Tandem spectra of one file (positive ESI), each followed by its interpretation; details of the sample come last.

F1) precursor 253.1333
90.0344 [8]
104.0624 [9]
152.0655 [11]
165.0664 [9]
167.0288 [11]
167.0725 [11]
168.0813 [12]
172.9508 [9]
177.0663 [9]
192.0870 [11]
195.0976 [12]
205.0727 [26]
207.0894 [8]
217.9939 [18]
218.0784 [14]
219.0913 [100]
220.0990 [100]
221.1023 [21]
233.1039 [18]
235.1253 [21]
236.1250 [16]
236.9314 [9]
Ion C16H17N2O+, likely [M+H]+ of C16H16N2O; structure open. Estimated probability 0.92. Observed at 5.1 min.
Peak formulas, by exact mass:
90.0344 C6H4N+
168.0813 C12H10N+ (C4H7NO lost)
219.0913 C15H11N2+ (CH6O lost)

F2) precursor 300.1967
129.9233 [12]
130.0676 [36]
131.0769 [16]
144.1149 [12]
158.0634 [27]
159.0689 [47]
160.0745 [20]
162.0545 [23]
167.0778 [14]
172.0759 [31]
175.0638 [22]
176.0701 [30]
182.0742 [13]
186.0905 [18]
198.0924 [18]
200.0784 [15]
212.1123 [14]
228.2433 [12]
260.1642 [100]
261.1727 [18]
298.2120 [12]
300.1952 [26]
Composition C19H26NO2+; not identified further. Estimated probability 0.96. Observed at 6.4 min.
Peak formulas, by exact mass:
162.0545 C9H8NO2+
172.0759 C11H10NO+
176.0701 C10H10NO2+
186.0905 C12H12NO+
198.0924 C13H12NO+
260.1642 C16H22NO2+ (C3H4 lost)
300.1952 C19H26NO2+ (precursor)
Possible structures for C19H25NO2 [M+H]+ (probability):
15% 1-hydroxy-3-methyl-2-[(E)-non-2-enyl]quinolin-4-one, CCCCCCC=CCc1c(C)c(=O)c2ccccc2n1O
85% something else

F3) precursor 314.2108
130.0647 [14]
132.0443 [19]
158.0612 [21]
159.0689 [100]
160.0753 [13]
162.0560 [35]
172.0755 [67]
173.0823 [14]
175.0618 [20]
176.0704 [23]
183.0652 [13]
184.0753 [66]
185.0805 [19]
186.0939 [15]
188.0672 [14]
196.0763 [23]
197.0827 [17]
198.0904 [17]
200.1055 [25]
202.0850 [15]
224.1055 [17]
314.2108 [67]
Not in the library, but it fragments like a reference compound (CCCCCC=CCc1c(C)c(O)c2ccccc2[n+]1[O-]) offset by +28.0313 = +C2H4. So [M+H]+ of C20H27NO2. Treat the relationship as a lead only. Observed at 6.6 min.
Peak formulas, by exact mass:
130.0647 C9H8N+
132.0443 C8H6NO+
158.0612 C10H8NO+
162.0560 C9H8NO2+
172.0755 C11H10NO+
176.0704 C10H10NO2+
184.0753 C12H10NO+
198.0904 C13H12NO+
200.1055 C13H14NO+
202.0850 C12H12NO2+
314.2108 C20H28NO2+ (precursor)

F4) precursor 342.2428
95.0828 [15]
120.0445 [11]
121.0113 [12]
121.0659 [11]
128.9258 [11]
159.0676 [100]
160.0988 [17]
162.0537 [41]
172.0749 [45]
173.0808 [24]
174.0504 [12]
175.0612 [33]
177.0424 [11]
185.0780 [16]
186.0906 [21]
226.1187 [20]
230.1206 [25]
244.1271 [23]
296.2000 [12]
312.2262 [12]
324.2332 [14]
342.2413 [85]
Composition C22H32NO2+; not identified further. Estimated probability 0.98. Observed at 7.3 min.
Peak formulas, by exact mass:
120.0445 C7H6NO+
121.0659 C8H9O+
162.0537 C9H8NO2+
172.0749 C11H10NO+
186.0906 C12H12NO+
296.2000 C20H26NO+ (C2H6O lost)
324.2332 C22H30NO+ (H2O lost)
342.2413 C22H32NO2+ (precursor)

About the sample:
Source given for the study: Homo sapiens
Instrument: maXis
Study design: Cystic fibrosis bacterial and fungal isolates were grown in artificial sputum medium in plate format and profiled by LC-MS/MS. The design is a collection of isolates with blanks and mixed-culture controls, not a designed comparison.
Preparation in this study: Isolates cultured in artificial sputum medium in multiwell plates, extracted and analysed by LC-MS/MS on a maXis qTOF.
Material: culture
Medium: artificial sputum medium
Title: CF Strains ASM Media
Tags: Cystic Fibrosis, isolates, pathogen
